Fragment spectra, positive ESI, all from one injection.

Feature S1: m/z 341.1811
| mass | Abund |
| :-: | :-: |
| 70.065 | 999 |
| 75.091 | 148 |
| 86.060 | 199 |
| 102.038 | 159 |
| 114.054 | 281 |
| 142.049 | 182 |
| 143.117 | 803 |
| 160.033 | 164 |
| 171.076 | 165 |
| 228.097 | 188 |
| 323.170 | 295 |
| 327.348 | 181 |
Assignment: Best ion formula, uncertain: C15H25N4O5+. Observed at 308 s. Collision energy 35.
Peak formulas, by exact mass: m/z 323.170 C15H23N4O4+ loss of H2O; m/z 228.097 C9H14N3O4+; m/z 171.076 C7H11N2O3+; m/z 143.117 C7H15N2O+; m/z 142.049 C6H8NO3+; m/z 114.054 C5H8NO2+; m/z 86.060 C4H8NO+; m/z 75.091 C3H11N2+; m/z 70.065 C4H8N+

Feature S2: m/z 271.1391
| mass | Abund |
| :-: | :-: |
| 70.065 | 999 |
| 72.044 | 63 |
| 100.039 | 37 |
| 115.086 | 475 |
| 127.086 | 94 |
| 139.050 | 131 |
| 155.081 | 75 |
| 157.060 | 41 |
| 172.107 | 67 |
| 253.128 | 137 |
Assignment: C11H19N4O4+; most likely C11H18N4O4 as [M+H]+. No structure assigned. Observed at 314 s. Collision energy 35.
Peak formulas, by exact mass: m/z 253.128 C11H17N4O3+ loss of H2O; m/z 172.107 C7H14N3O2+ loss of C4H5NO2; m/z 157.060 C6H9N2O3+; m/z 155.081 C7H11N2O2+; m/z 139.050 C6H7N2O2+; m/z 127.086 C6H11N2O+; m/z 115.086 C5H11N2O+; m/z 72.044 C3H6NO+; m/z 70.065 C4H8N+
Structure candidates for C11H18N4O4 [M+H]+, most likely first: 19% CC(=O)NCC(=O)NCC(=O)N1CCCC1C(N)=O (in silico); 81% not listed

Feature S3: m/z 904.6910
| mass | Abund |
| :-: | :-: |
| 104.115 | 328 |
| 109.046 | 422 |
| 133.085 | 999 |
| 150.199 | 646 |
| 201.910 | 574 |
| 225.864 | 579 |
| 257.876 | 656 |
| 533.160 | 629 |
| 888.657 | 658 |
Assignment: Unassigned. Observed at 306 s. Collision energy 35.

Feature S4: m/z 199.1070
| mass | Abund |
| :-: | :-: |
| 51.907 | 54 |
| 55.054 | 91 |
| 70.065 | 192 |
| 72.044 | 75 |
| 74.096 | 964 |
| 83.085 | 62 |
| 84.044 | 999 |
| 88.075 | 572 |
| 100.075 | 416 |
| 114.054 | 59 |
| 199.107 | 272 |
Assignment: The ion is C9H15N2O3+. Observed at 295 s. Collision energy 35.
Peak formulas, by exact mass: m/z 199.107 precursor; m/z 114.054 C5H8NO2+ loss of C4H7NO; m/z 100.075 C5H10NO+ loss of C4H5NO2; m/z 88.075 C4H10NO+; m/z 84.044 C4H6NO+; m/z 83.085 C6H11+; m/z 74.096 C4H12N+; m/z 72.044 C3H6NO+; m/z 70.065 C4H8N+; m/z 55.054 C4H7+
Structure candidates for C9H14N2O3 [M+H]+, most likely first: 46% 5-(morpholine-4-carbonyl)pyrrolidin-2-one, O=C1CCC(C(=O)N2CCOCC2)N1; 6% 5-(oxazinane-2-carbonyl)pyrrolidin-2-one, O=C1CCC(C(=O)N2CCCCO2)N1; 48% not listed

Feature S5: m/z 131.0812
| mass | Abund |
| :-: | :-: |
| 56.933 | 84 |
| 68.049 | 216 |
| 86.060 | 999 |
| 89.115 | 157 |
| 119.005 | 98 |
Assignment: C5H11N2O2+; most likely C5H10N2O2 as [M+H]+. No structure assigned. Observed at 300 s. Collision energy 35.
Peak formulas, by exact mass: m/z 86.060 C4H8NO+ loss of CH3NO; m/z 68.049 C4H6N+ loss of CH5NO2

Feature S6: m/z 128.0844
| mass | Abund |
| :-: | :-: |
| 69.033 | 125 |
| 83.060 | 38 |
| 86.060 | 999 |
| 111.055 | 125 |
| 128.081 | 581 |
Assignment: C5H10N3O+; most likely C5H9N3O as [M+H]+. No structure assigned. Observed at 295 s. Collision energy 35.
Peak formulas, by exact mass: m/z 128.081 precursor; m/z 111.055 C5H7N2O+ loss of NH3; m/z 86.060 C4H8NO+ loss of CH2N2; m/z 69.033 C4H5O+ loss of CH5N3
Structure candidates for C5H11N3O2 [M+H-H2O]+, most likely first: 11% 4-guanidinobutanoic acid, NC(N)=NCCCC(=O)O; 89% not listed

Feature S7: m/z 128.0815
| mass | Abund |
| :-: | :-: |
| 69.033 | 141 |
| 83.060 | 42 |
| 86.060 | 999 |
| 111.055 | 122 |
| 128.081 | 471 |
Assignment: The ion is C5H10N3O+. Observed at 294 s. Collision energy 35.
Peak formulas, by exact mass: m/z 128.081 precursor; m/z 111.055 C5H7N2O+ loss of NH3; m/z 86.060 C4H8NO+ loss of CH2N2; m/z 83.060 C4H7N2+ loss of CH3NO; m/z 69.033 C4H5O+ loss of CH5N3

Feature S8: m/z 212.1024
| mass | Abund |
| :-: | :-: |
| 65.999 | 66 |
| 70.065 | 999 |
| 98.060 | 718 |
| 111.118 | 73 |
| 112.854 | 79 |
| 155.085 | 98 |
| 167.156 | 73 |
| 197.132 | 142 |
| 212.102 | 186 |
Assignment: The ion is C9H14N3O3+. Observed at 296 s. Collision energy 35.
Peak formulas, by exact mass: m/z 212.102 precursor; m/z 98.060 C5H8NO+; m/z 70.065 C4H8N+

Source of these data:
Organism: Homo sapiens
Mass spectrometer: Obitrap ID-X Tribrid
Study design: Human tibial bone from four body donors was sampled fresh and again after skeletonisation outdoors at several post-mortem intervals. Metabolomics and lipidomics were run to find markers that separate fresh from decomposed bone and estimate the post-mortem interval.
Run details: material: tibial bone; method: HILIC, positive ESI, metabolomics; decomposition stage: Skeletonised; clinical group: deceased body donor; time: 834 days post-mortem
Project: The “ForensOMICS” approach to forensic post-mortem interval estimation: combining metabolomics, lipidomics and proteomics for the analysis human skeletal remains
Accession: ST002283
